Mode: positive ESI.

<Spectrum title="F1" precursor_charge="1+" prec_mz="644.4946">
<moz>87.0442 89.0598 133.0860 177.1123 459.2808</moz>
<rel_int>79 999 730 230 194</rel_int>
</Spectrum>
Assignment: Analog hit: Polidocanol | CCCCCCCCCCCCOCCOCCOCCOCCOCCOCCOCCOCCOCCO | [M+NH4]+ | delta +44.0262 | +C2H4O. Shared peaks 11, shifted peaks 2. Formula C32H66O11, [M+NH4]+. The formula is firmer than the structure. Observed at 10.8 min.
Assigned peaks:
87.0442 C4H7O2+
89.0598 C4H9O2+
133.0860 C6H13O3+
177.1123 C8H17O4+
459.2808 C20H43O11+

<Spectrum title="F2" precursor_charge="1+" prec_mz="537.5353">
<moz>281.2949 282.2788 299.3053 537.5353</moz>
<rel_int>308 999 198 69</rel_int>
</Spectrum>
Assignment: Likely formula C34H68N2O2 ([M+H]+, ion C34H69N2O2+). Observed at 10.9 min.
Assigned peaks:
281.2949 C18H37N2+
282.2788 C18H36NO+
299.3053 C18H39N2O+
537.5353 precursor
Ranked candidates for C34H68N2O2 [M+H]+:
0.52 N-[2-(hexadecanoylamino)ethyl]hexadecanamide, CCCCCCCCCCCCCCCC(=O)NCCNC(=O)CCCCCCCCCCCCCCC
0.04 2-hexyl-N-[2-(2-hexyldecanoylamino)ethyl]decanamide, CCCCCCCCC(CCCCCC)C(=O)NCCNC(=O)C(CCCCCC)CCCCCCCC
0.44 not listed

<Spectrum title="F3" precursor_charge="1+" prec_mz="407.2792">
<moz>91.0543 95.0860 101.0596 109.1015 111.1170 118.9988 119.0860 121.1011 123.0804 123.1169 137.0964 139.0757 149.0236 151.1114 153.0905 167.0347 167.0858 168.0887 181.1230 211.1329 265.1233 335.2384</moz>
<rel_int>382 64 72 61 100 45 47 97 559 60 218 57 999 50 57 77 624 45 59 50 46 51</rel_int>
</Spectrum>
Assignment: Composition C24H39O5+; not identified further. Observed at 11.0 min.
Assigned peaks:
91.0543 C7H7+
95.0860 C7H11+
101.0596 C5H9O2+
109.1015 C8H13+
111.1170 C8H15+
119.0860 C9H11+
121.1011 C9H13+
123.0804 C8H11O+
123.1169 C9H15+
137.0964 C9H13O+
139.0757 C8H11O2+
149.0236 C8H5O3+
151.1114 C10H15O+
153.0905 C9H13O2+
167.0347 C8H7O4+
167.0858 C13H11+
181.1230 C11H17O2+
211.1329 C12H19O3+
335.2384 C24H31O+ loss of H8O4

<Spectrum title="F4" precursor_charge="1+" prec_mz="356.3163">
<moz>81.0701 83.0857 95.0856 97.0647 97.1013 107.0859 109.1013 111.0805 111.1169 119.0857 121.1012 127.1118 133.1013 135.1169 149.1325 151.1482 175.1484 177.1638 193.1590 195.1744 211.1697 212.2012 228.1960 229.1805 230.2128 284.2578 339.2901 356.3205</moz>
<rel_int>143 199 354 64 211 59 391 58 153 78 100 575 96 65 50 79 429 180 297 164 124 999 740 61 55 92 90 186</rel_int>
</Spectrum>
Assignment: Composition C21H42NO3+; not identified further. Observed at 11.0 min.
Assigned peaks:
81.0701 C6H9+
83.0857 C6H11+
95.0856 C7H11+
97.0647 C6H9O+
97.1013 C7H13+
107.0859 C8H11+
109.1013 C8H13+
111.0805 C7H11O+
111.1169 C8H15+
119.0857 C9H11+
121.1012 C9H13+
127.1118 C8H15O+
133.1013 C10H13+
135.1169 C10H15+
149.1325 C11H17+
151.1482 C11H19+
175.1484 C13H19+
177.1638 C13H21+
193.1590 C13H21O+
195.1744 C13H23O+
211.1697 C13H23O2+
212.2012 C13H26NO+
228.1960 C13H26NO2+
229.1805 C13H25O3+
284.2578 C17H34NO2+ loss of C4H8O
339.2901 C21H39O3+ loss of NH3
356.3205 precursor

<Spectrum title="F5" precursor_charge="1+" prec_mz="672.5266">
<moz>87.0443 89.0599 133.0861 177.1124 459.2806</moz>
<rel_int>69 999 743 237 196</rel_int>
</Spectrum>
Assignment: Likely formula C34H70O11 ([M+NH4]+, ion C34H74NO11+). Observed at 11.2 min.
Assigned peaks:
87.0443 C4H7O2+
89.0599 C4H9O2+
133.0861 C6H13O3+
177.1124 C8H17O4+
459.2806 C20H43O11+
Ranked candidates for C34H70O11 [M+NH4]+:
0.28 CCCCCCCCCCCCCCOCCOCCOCCOCCOCCOCCOCCOCCOCCOCCO
0.05 CCCCCCCCCCCCC(C)OCCOCCOCCOCCOCCOCCOCCOCCOCCOCCO (in silico)
0.67 not listed

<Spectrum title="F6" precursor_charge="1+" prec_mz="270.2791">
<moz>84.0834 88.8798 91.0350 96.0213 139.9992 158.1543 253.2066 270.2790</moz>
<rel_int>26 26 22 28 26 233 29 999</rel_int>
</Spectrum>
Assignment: Composition C17H36NO+; not identified further. Observed at 11.2 min.
Assigned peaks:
158.1543 C9H20NO+
270.2790 precursor

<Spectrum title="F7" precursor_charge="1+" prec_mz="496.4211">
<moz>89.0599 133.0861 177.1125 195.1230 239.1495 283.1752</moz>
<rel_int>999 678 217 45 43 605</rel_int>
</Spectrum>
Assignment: Likely formula C26H54O7 ([M+NH4]+, ion C26H58NO7+). Observed at 11.3 min.
Assigned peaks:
195.1230 C8H19O5+
239.1495 C10H23O6+
283.1752 C12H27O7+
Ranked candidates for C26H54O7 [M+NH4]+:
0.30 3,6,9,12,15,18-Hexaoxadotriacontan-1-ol, CCCCCCCCCCCCCCOCCOCCOCCOCCOCCOCCO
0.07 CCCCCCCCCCCCC(C)OCCOCCOCCOCCOCCOCCO (in silico)
0.63 not listed

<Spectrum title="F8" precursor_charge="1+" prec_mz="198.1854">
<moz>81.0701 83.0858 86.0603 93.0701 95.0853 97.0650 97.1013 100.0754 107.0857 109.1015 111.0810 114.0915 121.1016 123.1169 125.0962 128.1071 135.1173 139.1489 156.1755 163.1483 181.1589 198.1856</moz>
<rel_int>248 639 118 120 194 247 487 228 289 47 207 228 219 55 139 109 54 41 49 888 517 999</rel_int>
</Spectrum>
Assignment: Level 3: related to the [M+H-H2O]+ ion of 3-hydroxylauric acid, CCCCCCCCCC(O)CC(=O)O, with +HN -O (-0.9840 Da). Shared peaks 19, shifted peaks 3. That gives C12H24NO+. Probably O replaced by NH (such as acid to amide); the site is not known. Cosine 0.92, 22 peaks. Observed at 11.3 min.
Assigned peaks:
81.0701 C6H9+
83.0858 C6H11+
86.0603 C4H8NO+
93.0701 C7H9+
95.0853 C7H11+
97.0650 C6H9O+
97.1013 C7H13+
100.0754 C5H10NO+ loss of C7H14
107.0857 C8H11+ loss of C4H13NO
109.1015 C8H13+ loss of C4H11NO
111.0810 C7H11O+ loss of C5H13N
114.0915 C6H12NO+ loss of C6H12
121.1016 C9H13+ loss of C3H11NO
123.1169 C9H15+ loss of C3H9NO
125.0962 C8H13O+ loss of C4H11N
128.1071 C7H14NO+ loss of C5H10
135.1173 C10H15+ loss of C2H9NO
139.1489 C10H19+ loss of C2H5NO
163.1483 C12H19+ loss of H2O + NH3
181.1589 C12H21O+ loss of NH3
198.1856 precursor

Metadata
Sample origin: Pseudo-nitzschia subpacifica
Mass spectrometer: Q-Exactive
Extract: filtered (DOM)
Material: culture dissolved organic matter
Dataset: Pseudonitzschia Metabolomes
